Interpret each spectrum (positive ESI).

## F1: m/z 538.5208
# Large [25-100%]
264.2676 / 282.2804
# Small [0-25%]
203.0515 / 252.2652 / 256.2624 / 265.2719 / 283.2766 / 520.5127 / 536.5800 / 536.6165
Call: Cer 18:1;O2/16:0, C34H67NO3, [M+H]+; ceramide by its class-specific fragments. Eluted at 11.4 min.
Annotated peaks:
  256.2624: C16H34NO+
  264.2676: C18H34N+
  282.2804: C18H36NO+

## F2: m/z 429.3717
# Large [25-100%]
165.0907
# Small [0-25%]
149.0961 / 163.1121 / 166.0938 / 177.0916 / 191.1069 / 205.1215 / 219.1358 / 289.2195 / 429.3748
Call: Composition C29H49O2+; not identified further. Class: Prenol lipids. Eluted at 10.7 min.
Annotated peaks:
  149.0961: C10H13O+
  163.1121: C11H15O+
  165.0907: C10H13O2+
  177.0916: C11H13O2+
  191.1069: C12H15O2+
  205.1215: C13H17O2+
  219.1358: C14H19O2+
  429.3748: precursor
Ranked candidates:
  Cc1c(C)c2c(c(C)c1O)C=CC(C)(CCCC(C)CCCC(C)CCCC(C)C)O2 as [M+H]+: 12%
  Tocopherylquinone, CC1=C(C)C(=O)C(CCC(C)(O)CCCC(C)CCCC(C)CCCC(C)C)=C(C)C1=O as [M+H-H2O]+: 9%
  Cc1c(C)c2c(c(C)c1O)CCC(C)(CCCC(C)CCCC(C)CCCC(C)(C)O)O2 as [M+H-H2O]+: 4%
  13-hydroxy-alpha-tocopherol, Cc1c(C)c2c(c(C)c1O)CCC(C)(CCCC(C)CCCC(C)CCCC(C)CO)O2 as [M+H-H2O]+: 3%
  something else: 72%

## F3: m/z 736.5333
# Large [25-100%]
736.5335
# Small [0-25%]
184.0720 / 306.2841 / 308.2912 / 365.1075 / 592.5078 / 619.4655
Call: Unassigned. Eluted at 10.0 min.

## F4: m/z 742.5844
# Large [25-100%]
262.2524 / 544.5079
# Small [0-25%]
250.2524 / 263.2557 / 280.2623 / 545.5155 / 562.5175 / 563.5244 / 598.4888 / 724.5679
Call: Likely formula C42H79NO9 ([M+H]+, ion C42H80NO9+). Eluted at 10.6 min.
Annotated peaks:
  250.2524: C17H32N+
  262.2524: C18H32N+
  280.2623: C18H34NO+
  544.5079: C36H66NO2+ loss of C6H14O7
  562.5175: C36H68NO3+ loss of C6H12O6
  724.5679: C42H78NO8+ loss of H2O

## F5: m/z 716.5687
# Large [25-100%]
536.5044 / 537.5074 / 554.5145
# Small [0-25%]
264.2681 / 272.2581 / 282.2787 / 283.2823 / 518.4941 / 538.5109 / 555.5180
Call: Likely formula C40H77NO9 ([M+H]+, ion C40H78NO9+). Class: Sphingolipids. Eluted at 10.1 min.
Annotated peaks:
  264.2681: C18H34N+
  272.2581: C16H34NO2+
  282.2787: C18H36NO+
  518.4941: C34H64NO2+ loss of C6H14O7
  536.5044: C34H66NO3+ loss of C6H12O6
  554.5145: C34H68NO4+ loss of C6H10O5

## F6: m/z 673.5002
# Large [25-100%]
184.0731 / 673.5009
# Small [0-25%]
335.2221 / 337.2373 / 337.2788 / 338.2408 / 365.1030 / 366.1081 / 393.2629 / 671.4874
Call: Unknown. Eluted at 10.0 min.

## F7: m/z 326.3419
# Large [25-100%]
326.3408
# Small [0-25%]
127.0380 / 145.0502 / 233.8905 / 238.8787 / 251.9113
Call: Unknown. Eluted at 10.2 min.

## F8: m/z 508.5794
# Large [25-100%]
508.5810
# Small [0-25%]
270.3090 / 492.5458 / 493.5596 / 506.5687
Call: Composition C35H74N+; not identified further. Eluted at 11.4 min.
Annotated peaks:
  492.5458: C34H70N+ loss of CH4
  508.5810: precursor
Ranked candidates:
  heptadecyl-hexadecyl-dimethylazanium, CCCCCCCCCCCCCCCCC[N+](C)(C)CCCCCCCCCCCCCCCC as [M]+: 5%
  dotriacontyl(trimethyl)azanium, CCCCCCCCCCCCCCCCCCCCCCCCCCCCCCCC[N+](C)(C)C as [M]+: 4%
  N-heptadecyl-N-methylheptadecan-1-amine, CCCCCCCCCCCCCCCCCN(C)CCCCCCCCCCCCCCCCC as [M+H]+: 3%
  something else: 88%

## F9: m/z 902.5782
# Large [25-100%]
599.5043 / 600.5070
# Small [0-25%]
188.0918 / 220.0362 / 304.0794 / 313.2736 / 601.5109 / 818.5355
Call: Likely formula C47H84NO13P ([M+H]+, ion C47H85NO13P+). Eluted at 10.5 min.
Annotated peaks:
  188.0918: C8H14NO4+
  220.0362: C7H11NO5P+
  313.2736: C19H37O3+
  599.5043: C39H67O4+
Ranked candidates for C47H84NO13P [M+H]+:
  CCCCCC=CCC=CCCCCCCCC(=O)OCC(COP(=O)(O)OCCNCC1(O)OCC(O)C(O)C1O)OC(=O)CCCCCCCC=CCC=CCCCCC (in silico): 22%
  something else: 78%

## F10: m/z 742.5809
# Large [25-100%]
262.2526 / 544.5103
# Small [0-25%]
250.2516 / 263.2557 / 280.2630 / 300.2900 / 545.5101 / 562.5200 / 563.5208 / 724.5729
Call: Likely formula C42H79NO9 ([M+H]+, ion C42H80NO9+). Eluted at 10.5 min.
Annotated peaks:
  250.2516: C17H32N+
  262.2526: C18H32N+
  280.2630: C18H34NO+
  300.2900: C18H38NO2+
  544.5103: C36H66NO2+ loss of C6H14O7
  562.5200: C36H68NO3+ loss of C6H12O6
  563.5208: C40H67O+ loss of C2H13NO8
  724.5729: C42H78NO8+ loss of H2O

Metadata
Source given for the study: food metagenome
Mass spectrometer: maXis
Sample: method: C18 reverse phase, positive ESI, maXis Impact HD; extract: ethanol-water; material: food
Data set: GFOP - Food - Plate1-26;28
